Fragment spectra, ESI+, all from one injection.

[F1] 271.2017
[84.081, 4] [C5H10N+]
[105.070, 3]
[122.060, 4] [C7H8NO+]
[136.076, 3]
[154.086, 5] [C8H12NO2+]
[174.181, 2]
[179.117, 2]
[182.154, 9] [C11H20NO+ (C3H7NO2 lost)]
[192.138, 40] [C12H18NO+ (C2H9NO2 lost)]
[197.129, 8] [C10H17N2O2+ (C4H10O lost)]
[210.128, 3]
[210.149, 100] [C12H20NO2+ (C2H7NO lost)]
[253.191, 9] [C14H25N2O2+ (H2O lost)]
[271.201, 80] [precursor]
Annotation: Ion formula probably C14H27N2O3+. tR 2.6 min.

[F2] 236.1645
[55.055, 15] [C4H7+]
[71.046, 2]
[83.049, 9] [C5H7O+]
[84.081, 2]
[101.060, 21] [C5H9O2+]
[107.049, 2]
[112.039, 2]
[121.065, 2]
[134.069, 2]
[136.112, 73] [C9H14N+]
[221.196, 2]
[236.164, 100] [precursor]
Annotation: The ion is C14H22NO2+. tR 2.5 min.

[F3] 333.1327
[70.065, 6]
[84.081, 7]
[86.096, 6]
[116.071, 4]
[123.044, 44] [C7H7O2+]
[145.065, 16] [C10H9O+]
[149.060, 100] [C9H9O2+]
[150.064, 5]
[173.128, 7]
[179.069, 6] [C10H11O3+]
[187.075, 37] [C12H11O2+]
[196.075, 3]
[205.086, 23] [C12H13O3+]
[227.105, 6]
[251.107, 5] [C17H15O2+ (CH6O4 lost)]
[255.103, 7]
[262.961, 4]
[279.100, 48] [C18H15O3+ (3 H2O lost)]
[280.107, 4]
[297.111, 67] [C18H17O4+ (2 H2O lost)]
[298.116, 5]
[299.089, 4]
Annotation: The ion is C18H21O6+. tR 2.7 min.

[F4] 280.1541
[69.070, 3]
[70.066, 4]
[83.086, 2]
[84.081, 5] [C5H10N+]
[86.096, 100] [C5H12N+]
[87.100, 7]
[120.081, 6] [C8H10N+]
[121.064, 4] [C8H9O+]
[123.043, 3]
[147.044, 5] [C9H7O2+]
[149.060, 7] [C9H9O2+]
[152.071, 4]
[161.060, 18] [C10H9O2+]
[164.070, 4]
[166.087, 5] [C9H12NO2+]
[193.050, 15] [C10H9O4+ (C5H13N lost)]
[217.123, 17] [C14H17O2+ (CH5NO2 lost)]
[221.118, 4]
[234.148, 31] [C14H20NO2+ (CH2O2 lost)]
[236.067, 3]
[236.164, 7] [C14H22NO2+ (CO2 lost)]
[262.144, 18] [C15H20NO3+ (H2O lost)]
[263.128, 3]
[280.154, 97] [precursor]
Annotation: The ion is C15H22NO4+. tR 2.6 min.

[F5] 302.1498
[70.065, 29]
[84.081, 13]
[86.096, 3]
[114.055, 19]
[116.071, 22]
[125.071, 2]
[126.091, 3]
[130.065, 14]
[132.081, 21] [C9H10N+]
[142.086, 3]
[142.123, 8]
[144.081, 16] [C10H10N+]
[144.138, 3]
[159.092, 100] [C10H11N2+]
[168.150, 2]
[170.060, 26] [C11H8NO+]
[171.076, 5]
[172.075, 8]
[226.101, 2]
[239.120, 2]
[257.128, 3] [C15H17N2O2+ (CH3NO lost)]
[285.123, 47] [C16H17N2O3+ (NH3 lost)]
[286.126, 3]
[302.152, 4] [precursor]
Annotation: Tentative: trp-pro (C16H19N3O3, [M+H]+), OC(=O)C1CCCN1C(=O)C(N)Cc1c[nH]c2ccccc12, or a close isomer. tR 2.5 min.

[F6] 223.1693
[55.055, 3]
[67.055, 10] [C5H7+]
[69.070, 5] [C5H9+]
[71.049, 2]
[79.054, 3]
[81.070, 38] [C6H9+]
[83.086, 4] [C6H11+]
[93.070, 10] [C7H9+]
[95.085, 100] [C7H11+]
[96.089, 3]
[99.080, 2]
[107.085, 41] [C8H11+]
[109.101, 38] [C8H13+]
[111.080, 3]
[119.085, 2]
[121.101, 14] [C9H13+]
[123.117, 26] [C9H15+]
[135.117, 5] [C10H15+ (C4H8O2 lost)]
[145.101, 2]
[149.096, 2]
[161.132, 4] [C12H17+ (C2H6O2 lost)]
[163.112, 2]
[163.148, 31] [C12H19+ (C2H4O2 lost)]
[177.164, 7] [C13H21+ (CH2O2 lost)]
[187.148, 7] [C14H19+ (2 H2O lost)]
[205.159, 11] [C14H21O+ (H2O lost)]
[223.169, 32] [precursor]
Annotation: The ion is C14H23O2+. tR 2.6 min.

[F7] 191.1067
[64.930, 2]
[67.055, 17] [C5H7+]
[79.054, 14] [C6H7+]
[81.070, 4] [C6H9+]
[91.054, 21] [C7H7+]
[93.070, 19] [C7H9+ (C5H6O2 lost)]
[97.065, 3]
[99.875, 3]
[105.070, 5] [C8H9+ (C4H6O2 lost)]
[107.049, 8] [C7H7O+ (C5H8O lost)]
[107.085, 11] [C8H11+ (C4H4O2 lost)]
[117.070, 13] [C9H9+ (C3H6O2 lost)]
[119.086, 19] [C9H11+ (C3H4O2 lost)]
[121.065, 3]
[121.101, 12] [C9H13+ (C3H2O2 lost)]
[129.070, 12] [C10H9+ (C2H6O2 lost)]
[131.085, 74] [C10H11+ (C2H4O2 lost)]
[135.117, 24] [C10H15+ (C2O2 lost)]
[145.101, 54] [C11H13+ (CH2O2 lost)]
[146.060, 18]
[147.080, 14] [C10H11O+ (C2H4O lost)]
[149.096, 44] [C10H13O+ (C2H2O lost)]
[155.086, 10] [C12H11+ (2 H2O lost)]
[163.112, 100] [C11H15O+ (CO lost)]
[164.115, 4]
[173.096, 33] [C12H13O+ (H2O lost)]
[191.106, 95] [precursor]
Annotation: The ion is C12H15O2+. tR 2.7 min.

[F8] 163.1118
[67.055, 6] [C5H7+ (C6H8O lost)]
[69.070, 1]
[79.054, 21] [C6H7+ (C5H8O lost)]
[81.070, 7] [C6H9+ (C5H6O lost)]
[83.049, 2] [C5H7O+ (C6H8 lost)]
[91.054, 8] [C7H7+ (C4H8O lost)]
[93.070, 24] [C7H9+ (C4H6O lost)]
[97.065, 3] [C6H9O+ (C5H6 lost)]
[105.070, 2] [C8H9+ (C3H6O lost)]
[107.049, 1]
[107.085, 22] [C8H11+ (C3H4O lost)]
[117.070, 4] [C9H9+ (C2H6O lost)]
[119.085, 32] [C9H11+ (C2H4O lost)]
[120.089, 1]
[121.064, 2] [C8H9O+ (C3H6 lost)]
[121.101, 6] [C9H13+ (C2H2O lost)]
[135.080, 1]
[135.117, 40] [C10H15+ (CO lost)]
[136.075, 2]
[136.120, 2]
[139.982, 1]
[145.101, 17] [C11H13+ (H2O lost)]
[146.104, 1]
[163.112, 100] [precursor]
Annotation: The ion is C11H15O+. tR 2.7 min.

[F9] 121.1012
[53.039, 2]
[55.055, 4] [C4H7+ (C5H6 lost)]
[67.055, 40] [C5H7+ (C4H6 lost)]
[79.054, 80] [C6H7+ (C3H6 lost)]
[80.057, 3]
[81.045, 2]
[91.054, 6] [C7H7+ (C2H6 lost)]
[93.070, 93] [C7H9+ (C2H4 lost)]
[94.073, 3]
[97.008, 6]
[103.054, 3]
[105.070, 3]
[116.966, 2]
[121.101, 100] [precursor]
Annotation: The ion is C9H13+. tR 2.7 min.

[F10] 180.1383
[69.070, 5] [C5H9+]
[93.070, 4]
[94.065, 5] [C6H8N+ (C5H10O lost)]
[96.081, 12] [C6H10N+ (C5H8O lost)]
[107.086, 2]
[112.076, 3]
[119.086, 3]
[120.081, 3]
[121.065, 5] [C8H9O+ (C3H9N lost)]
[124.076, 100] [C7H10NO+ (C4H8 lost)]
[125.079, 3]
[135.092, 4]
[137.107, 18]
[138.091, 3]
[180.138, 61] [precursor]
Annotation: The ion is C11H18NO+. tR 2.5 min.

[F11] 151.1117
[67.054, 11] [C5H7+ (C5H8O lost)]
[68.952, 7]
[70.946, 6]
[79.054, 7] [C6H7+ (C4H8O lost)]
[81.070, 10] [C6H9+ (C4H6O lost)]
[82.065, 25]
[91.054, 8] [C7H7+ (C3H8O lost)]
[93.070, 13] [C7H9+ (C3H6O lost)]
[95.049, 8] [C6H7O+ (C4H8 lost)]
[95.085, 6] [C7H11+ (C3H4O lost)]
[103.079, 6]
[105.070, 32] [C8H9+ (C2H6O lost)]
[107.085, 11] [C8H11+ (C2H4O lost)]
[109.065, 11] [C7H9O+ (C3H6 lost)]
[110.060, 12]
[123.080, 6] [C8H11O+ (C2H4 lost)]
[124.076, 27]
[128.019, 5]
[133.101, 13] [C10H13+ (H2O lost)]
[151.112, 100] [precursor]
Annotation: The ion is C10H15O+. tR 2.6 min.
Possible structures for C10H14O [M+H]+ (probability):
Perillaldehyde, C=C(C)C1CC=C(C=O)CC1: 0.17
Safranal, CC1=C(C=O)C(C)(C)CC=C1: 0.09
not listed: 0.74

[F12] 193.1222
[58.066, 19]
[67.928, 2]
[79.054, 4]
[81.034, 5] [C5H5O+]
[91.054, 21] [C7H7+]
[93.070, 3]
[95.049, 3]
[105.070, 23] [C8H9+ (C4H8O2 lost)]
[107.049, 3]
[107.085, 4]
[119.085, 6] [C9H11+ (C3H6O2 lost)]
[131.085, 6] [C10H11+ (C2H6O2 lost)]
[133.065, 5] [C9H9O+ (C3H8O lost)]
[133.101, 100] [C10H13+ (C2H4O2 lost)]
[135.044, 57] [C8H7O2+ (C4H10 lost)]
[136.076, 3]
[137.059, 5] [C8H9O2+ (C4H8 lost)]
[146.060, 21]
[147.063, 6]
[147.080, 4] [C10H11O+ (C2H6O lost)]
[147.116, 12] [C11H15+ (CH2O2 lost)]
[157.100, 3]
[170.913, 3]
[175.112, 15] [C12H15O+ (H2O lost)]
[193.122, 38] [precursor]
Annotation: The ion is C12H17O2+. tR 2.5 min.

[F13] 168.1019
[55.055, 21] [C4H7+]
[59.049, 2]
[70.065, 2]
[72.044, 7] [C3H6NO+ (C6H8O lost)]
[79.054, 3] [C6H7+ (C3H7NO2 lost)]
[81.070, 4] [C6H9+ (C3H5NO2 lost)]
[82.065, 60] [C5H8N+ (C4H6O2 lost)]
[84.044, 4] [C4H6NO+ (C5H8O lost)]
[84.081, 4] [C5H10N+ (C4H4O2 lost)]
[84.960, 19]
[87.044, 13] [C4H7O2+ (C5H7N lost)]
[93.070, 3] [C7H9+ (C2H5NO2 lost)]
[95.086, 3] [C7H11+ (C2H3NO2 lost)]
[96.045, 2]
[98.060, 4] [C5H8NO+ (C4H6O lost)]
[102.970, 2]
[107.085, 2]
[108.044, 19] [C6H6NO+ (C3H8O lost)]
[108.081, 21] [C7H10N+ (C2H4O2 lost)]
[109.065, 4] [C7H9O+ (C2H5NO lost)]
[110.096, 4] [C7H12N+ (C2H2O2 lost)]
[112.039, 4] [C5H6NO2+ (C4H8 lost)]
[113.047, 25]
[122.060, 2]
[122.096, 13] [C8H12N+ (CH2O2 lost)]
[124.076, 7] [C7H10NO+ (C2H4O lost)]
[125.083, 3]
[126.055, 61] [C6H8NO2+ (C3H6 lost)]
[126.091, 45] [C7H12NO+ (C2H2O lost)]
[128.049, 2]
[132.080, 2]
[138.054, 3] [C7H8NO2+ (C2H6 lost)]
[140.071, 2]
[140.107, 2]
[150.091, 28] [C9H12NO+ (H2O lost)]
[168.102, 100] [precursor]
Annotation: The ion is C9H14NO2+. tR 2.6 min.

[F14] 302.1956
[55.055, 9] [C4H7+]
[81.070, 2]
[83.049, 6] [C5H7O+]
[84.081, 8] [C5H10N+]
[86.097, 1]
[93.070, 3] [C7H9+]
[100.076, 16] [C5H10NO+]
[101.060, 18] [C5H9O2+]
[112.076, 64] [C6H10NO+]
[113.079, 2]
[118.086, 2]
[121.101, 4] [C9H13+]
[138.128, 2]
[139.112, 2]
[140.070, 50] [C7H10NO2+]
[141.074, 2]
[149.096, 6] [C10H13O+]
[156.102, 1]
[166.123, 9] [C10H16NO+]
[167.107, 1]
[168.101, 2]
[184.133, 19] [C10H18NO2+]
[202.143, 4] [C10H20NO3+]
[220.170, 3] [C14H22NO+ (CH6O4 lost)]
[238.180, 7] [C14H24NO2+ (CH2O2 + H2O lost)]
[248.164, 3] [C15H22NO2+ (3 H2O lost)]
[266.175, 35] [C15H24NO3+ (2 H2O lost)]
[267.178, 2]
[284.185, 2]
[302.195, 100] [precursor]
Annotation: C15H28NO5+; most likely C15H27NO5 as [M+H]+. No structure assigned. tR 2.6 min.

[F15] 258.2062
[70.065, 4] [C4H8N+]
[81.070, 2]
[84.081, 1]
[95.085, 2]
[222.185, 11] [C14H24NO+ (2 H2O lost)]
[240.196, 52] [C14H26NO2+ (H2O lost)]
[241.200, 2]
[258.206, 100] [precursor]
Annotation: C14H28NO3+; most likely C14H27NO3 as [M+H]+. No structure assigned. tR 2.6 min.
Possible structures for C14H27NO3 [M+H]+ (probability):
CC1NC(CCCCCCCC(=O)O)CCC1O: 0.21
not listed: 0.79

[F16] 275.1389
[55.055, 3]
[56.050, 3]
[58.913, 2]
[70.065, 3]
[84.081, 59] [C5H10N+]
[88.039, 6] [C3H6NO2+]
[101.060, 11] [C5H9O2+]
[112.076, 100] [C6H10NO+]
[113.079, 4]
[114.055, 12] [C5H8NO2+]
[130.065, 11] [C9H8N+]
[130.086, 72] [C6H12NO2+]
[140.070, 88] [C7H10NO2+]
[142.050, 6] [C6H8NO3+]
[160.061, 4]
[257.128, 40] [C15H17N2O2+ (H2O lost)]
[275.139, 20] [precursor]
Annotation: C15H19N2O3+; most likely C15H18N2O3 as [M+H]+. No structure assigned. tR 2.5 min.
Possible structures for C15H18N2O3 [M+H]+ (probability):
O=C(O)CCCCNCC(=O)c1c[nH]c2ccccc12 (in silico): 0.10
not listed: 0.90

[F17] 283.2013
[82.065, 82] [C5H8N+]
[84.081, 100] [C5H10N+]
[98.060, 11] [C5H8NO+]
[130.086, 24] [C6H12NO2+]
[154.122, 10] [C9H16NO+]
[156.138, 9] [C9H18NO+]
[168.138, 3]
[173.096, 6] [C12H13O+]
[202.159, 10] [C14H20N+ (CH7NO3 lost)]
[219.185, 28] [C14H23N2+ (CH2O2 + H2O lost)]
[237.196, 50] [C14H25N2O+ (CH2O2 lost)]
[238.200, 2]
[283.201, 45] [precursor]
Annotation: The ion is C15H27N2O3+. tR 2.6 min.

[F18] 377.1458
[57.034, 7] [C3H5O+]
[61.029, 2] [C2H5O2+]
[69.034, 12] [C4H5O+]
[71.013, 3] [C3H3O2+]
[71.049, 4] [C4H7O+]
[73.029, 2] [C3H5O2+]
[75.044, 3] [C3H7O2+]
[81.034, 4] [C5H5O+]
[99.044, 10] [C5H7O2+]
[172.087, 9] [C10H10N3+]
[200.082, 4] [C11H10N3O+]
[216.077, 7] [C11H10N3O2+]
[243.087, 100] [C12H11N4O2+ (*n1c2nc(=O)[nH]c(=O)c-2nc2cc(C)c(C)cc21)]
[244.091, 5]
[359.134, 6] [C17H19N4O5+ (H2O lost)]
[377.145, 84] [precursor]
Annotation: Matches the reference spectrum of Riboflavin. Formula C17H20N4O6, ion [M+H]+, structure c1(C)cc2c(cc1C)nc1c(=O)[nH]c(=O)nc-1n2CC(O)C(O)C(O)CO. tR 2.5 min.

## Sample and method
Sample origin: Mus musculus
MS platform: Q Exactive
This injection: strain: C57BL/6N; time: post stress; latitude and longitude as deposited: 42.06 N, 87.67 W; method: C18 reverse phase, positive mode, Q Exactive; extract: methanol-water (1:1); treatment: BBS (control); material: stool; sleep: sleep deprivation
Dataset: ONR Primary - Stool
